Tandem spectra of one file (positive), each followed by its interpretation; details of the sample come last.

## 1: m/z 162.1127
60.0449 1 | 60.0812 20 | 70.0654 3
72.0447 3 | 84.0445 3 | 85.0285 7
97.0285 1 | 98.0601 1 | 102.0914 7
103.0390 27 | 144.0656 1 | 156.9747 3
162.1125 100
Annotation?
Composition C7H16NO3+; not identified further. Observed at 0.3 min.
Assigned peaks: 162.1125: C7H16NO3+ precursor | 103.0390: C4H7O3+ (C3H9N lost) | 102.0914: C5H12NO+ (C2H4O2 lost) | 98.0601: C5H8NO+ (C2H8O2 lost) | 85.0285: C4H5O2+ (C3H11NO lost) | 84.0445: C4H6NO+ (C3H10O2 lost) | 72.0447: C3H6NO+ (C4H10O2 lost) | 70.0654: C4H8N+ (C3H8O3 lost) | 60.0812: C3H10N+ (C4H6O3 lost) | 60.0449: C2H6NO+ (C5H10O2 lost)

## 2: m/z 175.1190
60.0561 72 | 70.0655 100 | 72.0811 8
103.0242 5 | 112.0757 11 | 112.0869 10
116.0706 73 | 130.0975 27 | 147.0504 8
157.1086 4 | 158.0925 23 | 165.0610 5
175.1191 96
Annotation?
C6H14N4O2, seen as [M+H]+. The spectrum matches Arginine, N=C(N)NCCCC(N)C(=O)O (MSI level 2). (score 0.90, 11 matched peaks). Observed at 0.4 min.
Assigned peaks: 175.1191: C6H15N4O2+ precursor | 158.0925: C6H12N3O2+ (NH3 lost) | 157.1086: C6H13N4O+ (H2O lost) | 130.0975: C5H12N3O+ (CH3NO lost) | 116.0706: C5H10NO2+ (*CCCC(N)C(=O)O) | 112.0869: C5H10N3+ (CH5NO2 lost) | 72.0811: C4H10N+ (C2H5N3O2 lost) | 70.0655: C4H8N+ (C2H7N3O2 lost)

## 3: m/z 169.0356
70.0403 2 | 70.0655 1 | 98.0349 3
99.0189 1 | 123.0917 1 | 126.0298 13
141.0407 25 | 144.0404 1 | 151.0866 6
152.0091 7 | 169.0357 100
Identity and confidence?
Uric acid, C5H4N4O3, [M+H]+, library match (level 2). SMILES O=c1[nH]c(=O)c2[nH]c(=O)[nH]c2[nH]1. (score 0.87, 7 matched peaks). Observed at 0.4 min.
Assigned peaks: 169.0357: C5H5N4O3+ precursor | 141.0407: C4H5N4O2+ (CO lost) | 126.0298: C4H4N3O2+ (HNCO lost) | 99.0189: C3H3N2O2+ (C2H2N2O lost) | 98.0349: C3H4N3O+ (C2HNO2 lost)

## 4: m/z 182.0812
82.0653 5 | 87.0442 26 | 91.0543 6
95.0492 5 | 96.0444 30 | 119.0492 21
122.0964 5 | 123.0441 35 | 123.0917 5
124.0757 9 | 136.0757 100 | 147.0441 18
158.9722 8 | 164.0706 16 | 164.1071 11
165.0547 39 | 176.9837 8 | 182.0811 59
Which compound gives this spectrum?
[M+H]+ of C9H11NO3. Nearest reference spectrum Tyrosine, NC(Cc1ccc(O)cc1)C(=O)O; the fit is partial, so an isomer is as likely. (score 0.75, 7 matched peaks). Observed at 0.4 min.
Assigned peaks: 182.0811: C9H12NO3+ precursor | 165.0547: C9H9O3+ (NH3 lost) | 147.0441: C9H7O2+ (H2O + NH3 lost) | 136.0757: C8H10NO+ (CH2O2 lost) | 123.0441: C7H7O2+ (C2H5NO lost) | 119.0492: C8H7O+ (CH5NO2 lost) | 95.0492: C6H7O+ (C3H5NO2 lost) | 91.0543: C7H7+ (C2H5NO3 lost)

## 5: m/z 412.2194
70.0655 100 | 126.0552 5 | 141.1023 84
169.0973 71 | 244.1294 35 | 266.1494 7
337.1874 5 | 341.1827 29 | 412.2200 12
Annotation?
Likely formula C18H29N5O6 ([M+H]+, ion C18H30N5O6+). Class: Polypeptides. Observed at 0.4 min.
Chance of each structure for C18H29N5O6 [M+H]+: CC(N)C(=O)N1CCCC1C(=O)N1CCCC1C(=O)NC(C)C(=O)NCC(=O)O (in silico), p=18% | none of these, p=82%
Assigned peaks: 412.2200: C18H30N5O6+ precursor | 341.1827: C15H25N4O5+ (C3H5NO lost) | 337.1874: C16H25N4O4+ (C2H5NO2 lost) | 266.1494: C13H20N3O3+ (C5H10N2O3 lost) | 244.1294: C10H18N3O4+ (C8H12N2O2 lost) | 169.0973: C8H13N2O2+ | 141.1023: C7H13N2O+ | 126.0552: C6H8NO2+ | 70.0655: C4H8N+

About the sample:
Organism: Homo sapiens
Mass spectrometer: Q Exactive
Method: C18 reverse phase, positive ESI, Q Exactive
Material: saliva swab
Extract: methanol-water (4:1)
Time: day 6
Treatment: bacteriophage therapy with antibiotics
Clinical group: Staphylococcus aureus device infection
Project: Bacteriophage
